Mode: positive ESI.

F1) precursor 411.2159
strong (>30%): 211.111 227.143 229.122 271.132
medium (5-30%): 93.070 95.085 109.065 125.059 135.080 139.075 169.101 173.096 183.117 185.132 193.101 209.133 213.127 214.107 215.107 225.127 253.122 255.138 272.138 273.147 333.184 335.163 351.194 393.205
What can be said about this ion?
The ion is C25H31O5+. (p = 1.00). Observed at 232 s.
Assigned peaks: m/z 393.205 C25H29O4+ (H2O lost) | m/z 351.194 C23H27O3+ (C2H4O2 lost) | m/z 335.163 C22H23O3+ (C3H8O2 lost) | m/z 333.184 C23H25O2+ (C2H6O3 lost) | m/z 271.132 C17H19O3+ | m/z 255.138 C17H19O2+ | m/z 253.122 C17H17O2+ | m/z 229.122 C15H17O2+ | m/z 227.143 C16H19O+ | m/z 225.127 C16H17O+ | m/z 215.107 C14H15O2+ | m/z 213.127 C15H17O+ | m/z 211.111 C15H15O+ | m/z 209.133 C16H17+ | m/z 193.101 C15H13+ | m/z 185.132 C14H17+ | m/z 183.117 C14H15+ | m/z 173.096 C12H13O+ | m/z 169.101 C13H13+ | m/z 139.075 C8H11O2+ | m/z 135.080 C9H11O+ | m/z 125.059 C7H9O2+ | m/z 109.065 C7H9O+ | m/z 95.085 C7H11+ | m/z 93.070 C7H9+

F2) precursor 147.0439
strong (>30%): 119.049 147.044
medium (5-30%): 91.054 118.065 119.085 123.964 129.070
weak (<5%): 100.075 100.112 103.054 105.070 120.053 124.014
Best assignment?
The ion is C9H7O2+. (p = 1.00). Observed at 232 s.
Assigned peaks: m/z 147.044 precursor | m/z 119.049 C8H7O+ (CO lost) | m/z 91.054 C7H7+ (C2O2 lost)

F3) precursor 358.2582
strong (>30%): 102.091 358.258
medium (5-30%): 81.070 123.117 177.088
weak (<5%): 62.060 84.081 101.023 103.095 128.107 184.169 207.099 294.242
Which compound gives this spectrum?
Tentative composition C19H36NO5+. (p = 0.61). Observed at 233 s.
Assigned peaks: m/z 358.258 precursor | m/z 128.107 C7H14NO+ | m/z 123.117 C9H15+ | m/z 102.091 C5H12NO+ | m/z 101.023 C4H5O3+ | m/z 81.070 C6H9+ | m/z 62.060 C2H8NO+
Possible structures for C19H35NO5 [M+H]+ (probability): CCCCOC(=O)CCC(=O)OC1CC(C)(C)N(CCO)C(C)(C)C1 (in silico), p=0.12 | not listed, p=0.88

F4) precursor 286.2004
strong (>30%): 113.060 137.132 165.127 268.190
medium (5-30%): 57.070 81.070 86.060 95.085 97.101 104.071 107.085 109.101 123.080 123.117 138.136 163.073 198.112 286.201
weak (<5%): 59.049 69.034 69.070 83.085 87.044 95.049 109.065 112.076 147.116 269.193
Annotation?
The ion is C15H28NO4+. (p = 1.00). Observed at 234 s.
Assigned peaks: m/z 286.201 precursor | m/z 268.190 C15H26NO3+ (H2O lost) | m/z 198.112 C10H16NO3+ (C5H12O lost) | m/z 165.127 C11H17O+ | m/z 137.132 C10H17+ | m/z 123.117 C9H15+ | m/z 123.080 C8H11O+ | m/z 113.060 C6H9O2+ | m/z 109.101 C8H13+ | m/z 107.085 C8H11+ | m/z 104.071 C4H10NO2+ | m/z 97.101 C7H13+ | m/z 95.085 C7H11+ | m/z 86.060 C4H8NO+ | m/z 81.070 C6H9+ | m/z 59.049 C3H7O+ | m/z 57.070 C4H9+

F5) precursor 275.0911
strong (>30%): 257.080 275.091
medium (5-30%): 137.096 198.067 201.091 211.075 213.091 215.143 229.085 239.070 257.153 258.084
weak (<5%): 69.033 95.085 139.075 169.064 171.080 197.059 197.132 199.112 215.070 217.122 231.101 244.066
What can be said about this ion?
The ion is C15H15O5+. Likely class: Benzopyrans. (p = 1.00). Observed at 234 s.
Assigned peaks: m/z 275.091 precursor | m/z 257.080 C15H13O4+ (H2O lost) | m/z 239.070 C15H11O3+ (2 H2O lost) | m/z 231.101 C14H15O3+ (CO2 lost) | m/z 229.085 C14H13O3+ (CH2O2 lost) | m/z 213.091 C14H13O2+ (CH2O3 lost) | m/z 211.075 C14H11O2+ (CH2O2 + H2O lost) | m/z 201.091 C13H13O2+ (C2H2O3 lost) | m/z 197.059 C13H9O2+ (C2H6O3 lost)

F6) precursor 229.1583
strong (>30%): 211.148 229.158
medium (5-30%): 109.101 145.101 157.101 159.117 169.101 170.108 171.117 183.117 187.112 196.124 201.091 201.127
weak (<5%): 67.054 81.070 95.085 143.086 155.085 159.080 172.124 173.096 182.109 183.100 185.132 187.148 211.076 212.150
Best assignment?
The ion is C16H21O+. (p = 1.00). Observed at 236 s.
Assigned peaks: m/z 229.158 precursor | m/z 211.148 C16H19+ (H2O lost) | m/z 201.127 C14H17O+ (C2H4 lost) | m/z 196.124 C15H16+• | m/z 187.148 C14H19+ (C2H2O lost) | m/z 187.112 C13H15O+ (C3H6 lost) | m/z 185.132 C14H17+ (C2H4O lost) | m/z 183.117 C14H15+ (C2H6O lost) | m/z 173.096 C12H13O+ (C4H8 lost) | m/z 172.124 C13H16+• | m/z 171.117 C13H15+ (C3H6O lost) | m/z 170.108 C13H14+• | m/z 169.101 C13H13+ (C3H8O lost) | m/z 159.117 C12H15+ (C4H6O lost) | m/z 159.080 C11H11O+ (C5H10 lost) | m/z 157.101 C12H13+ (C4H8O lost) | m/z 155.085 C12H11+ (C4H10O lost) | m/z 145.101 C11H13+ (C5H8O lost) | m/z 143.086 C11H11+ (C5H10O lost) | m/z 109.101 C8H13+ | m/z 95.085 C7H11+ | m/z 81.070 C6H9+ | m/z 67.054 C5H7+

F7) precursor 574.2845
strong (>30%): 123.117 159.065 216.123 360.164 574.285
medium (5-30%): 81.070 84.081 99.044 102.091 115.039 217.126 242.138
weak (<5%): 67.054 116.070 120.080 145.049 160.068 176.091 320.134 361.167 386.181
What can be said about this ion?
Tentative composition C27H44NO12+. (p = 0.78). Observed at 238 s.
Assigned peaks: m/z 574.285 precursor | m/z 360.164 C16H26NO8+ | m/z 242.138 C12H20NO4+ | m/z 216.123 C10H18NO4+ | m/z 176.091 C7H14NO4+ | m/z 159.065 C7H11O4+ | m/z 145.049 C6H9O4+ | m/z 123.117 C9H15+ | m/z 116.070 C5H10NO2+ | m/z 115.039 C5H7O3+ | m/z 102.091 C5H12NO+ | m/z 99.044 C5H7O2+ | m/z 84.081 C5H10N+ | m/z 81.070 C6H9+

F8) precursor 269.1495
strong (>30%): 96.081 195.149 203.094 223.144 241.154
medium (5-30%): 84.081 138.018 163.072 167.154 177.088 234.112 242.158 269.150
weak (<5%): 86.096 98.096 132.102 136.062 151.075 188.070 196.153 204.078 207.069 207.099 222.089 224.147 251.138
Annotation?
Ion C13H21N2O4+, likely [M+H]+ of C13H20N2O4; structure open. (p = 0.94). Observed at 239 s.
Assigned peaks: m/z 269.150 precursor | m/z 241.154 C12H21N2O3+ (CO lost) | m/z 234.112 C13H16NO3+ (H2O + NH3 lost) | m/z 223.144 C12H19N2O2+ (CH2O2 lost) | m/z 203.094 C12H13NO2+• | m/z 195.149 C11H19N2O+ (C2H2O3 lost) | m/z 167.154 C10H19N2+ | m/z 138.018 C6H4NO3+ | m/z 98.096 C6H12N+ | m/z 96.081 C6H10N+ | m/z 86.096 C5H12N+ | m/z 84.081 C5H10N+
Possible structures for C13H20N2O4 [M+H]+ (probability): Gramipiperazine B, CCC(C)C1NC(=O)C2CCCC(C(=O)O)N2C1=O, p=0.25 | CC(C)CC1NC(=O)C2CCCC(C(=O)O)N2C1=O (in silico), p=0.03 | not listed, p=0.72

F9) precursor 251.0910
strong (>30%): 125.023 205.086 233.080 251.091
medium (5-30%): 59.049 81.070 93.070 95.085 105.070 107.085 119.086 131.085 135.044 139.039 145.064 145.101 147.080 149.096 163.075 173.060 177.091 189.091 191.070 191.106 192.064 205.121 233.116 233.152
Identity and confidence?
Ion C13H15O5+, likely [M+H]+ of C13H14O5; structure open. (p = 0.91). Observed at 241 s.
Assigned peaks: m/z 251.091 precursor | m/z 233.080 C13H13O4+ (H2O lost) | m/z 205.086 C12H13O3+ (CH2O2 lost) | m/z 191.070 C11H11O3+ (C2H4O2 lost) | m/z 189.091 C12H13O2+ (CH2O3 lost) | m/z 177.091 C11H13O2+ (C2H2O3 lost) | m/z 173.060 C11H9O2+ (C2H6O3 lost) | m/z 163.075 C10H11O2+ (C3H4O3 lost) | m/z 149.096 C10H13O+ | m/z 147.080 C10H11O+ | m/z 145.101 C11H13+ | m/z 145.064 C10H9O+ | m/z 139.039 C7H7O3+ | m/z 135.044 C8H7O2+ | m/z 131.085 C10H11+ | m/z 125.023 C6H5O3+ | m/z 119.086 C9H11+ | m/z 107.085 C8H11+ | m/z 105.070 C8H9+ | m/z 95.085 C7H11+ | m/z 93.070 C7H9+ | m/z 81.070 C6H9+ | m/z 59.049 C3H7O+

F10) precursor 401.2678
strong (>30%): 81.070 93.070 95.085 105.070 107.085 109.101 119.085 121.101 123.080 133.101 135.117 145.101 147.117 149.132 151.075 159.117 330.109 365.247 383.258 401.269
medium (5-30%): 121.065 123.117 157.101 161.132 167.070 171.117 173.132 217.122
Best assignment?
The ion is C25H37O4+. (p = 1.00). Observed at 243 s.
Assigned peaks: m/z 401.269 precursor | m/z 383.258 C25H35O3+ (H2O lost) | m/z 365.247 C25H33O2+ (2 H2O lost) | m/z 217.122 C14H17O2+ | m/z 173.132 C13H17+ | m/z 171.117 C13H15+ | m/z 167.070 C9H11O3+ | m/z 161.132 C12H17+ | m/z 159.117 C12H15+ | m/z 157.101 C12H13+ | m/z 151.075 C9H11O2+ | m/z 149.132 C11H17+ | m/z 147.117 C11H15+ | m/z 145.101 C11H13+ | m/z 135.117 C10H15+ | m/z 133.101 C10H13+ | m/z 123.117 C9H15+ | m/z 123.080 C8H11O+ | m/z 121.065 C8H9O+ | m/z 119.085 C9H11+ | m/z 109.101 C8H13+ | m/z 107.085 C8H11+ | m/z 105.070 C8H9+ | m/z 95.085 C7H11+ | m/z 93.070 C7H9+ | m/z 81.070 C6H9+

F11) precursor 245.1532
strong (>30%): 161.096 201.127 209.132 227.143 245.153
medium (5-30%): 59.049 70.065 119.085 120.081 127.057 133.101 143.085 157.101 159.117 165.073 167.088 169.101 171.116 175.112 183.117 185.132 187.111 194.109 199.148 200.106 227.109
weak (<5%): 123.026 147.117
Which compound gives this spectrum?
The ion is C16H21O2+. (p = 0.99). Observed at 244 s.
Assigned peaks: m/z 245.153 precursor | m/z 227.143 C16H19O+ (H2O lost) | m/z 209.132 C16H17+ (2 H2O lost) | m/z 201.127 C14H17O+ (C2H4O lost) | m/z 199.148 C15H19+ (CH2O2 lost) | m/z 187.111 C13H15O+ (C3H6O lost) | m/z 185.132 C14H17+ (C2H4O2 lost) | m/z 183.117 C14H15+ (C2H6O2 lost) | m/z 175.112 C12H15O+ (C4H6O lost) | m/z 171.116 C13H15+ (C3H6O2 lost) | m/z 169.101 C13H13+ (C3H8O2 lost) | m/z 161.096 C11H13O+ (C5H8O lost) | m/z 159.117 C12H15+ (C4H6O2 lost) | m/z 157.101 C12H13+ (C4H8O2 lost) | m/z 147.117 C11H15+ (C5H6O2 lost) | m/z 143.085 C11H11+ | m/z 133.101 C10H13+ | m/z 119.085 C9H11+ | m/z 59.049 C3H7O+

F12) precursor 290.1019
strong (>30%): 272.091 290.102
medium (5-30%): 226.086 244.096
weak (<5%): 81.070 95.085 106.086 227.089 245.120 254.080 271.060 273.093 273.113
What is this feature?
The ion is C15H16NO5+. (p = 1.00). Observed at 245 s.
Assigned peaks: m/z 290.102 precursor | m/z 272.091 C15H14NO4+ (H2O lost) | m/z 244.096 C14H14NO3+ (CH2O2 lost) | m/z 226.086 C14H12NO2+ (CH2O2 + H2O lost)

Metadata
Source: Alternaria
MS platform: Q Exactive
Time: 3 weeks
Material: fungal culture extract
Extract: ethyl acetate
Method: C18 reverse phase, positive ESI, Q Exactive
Project: Chemical and Genetic Fungal Diversity
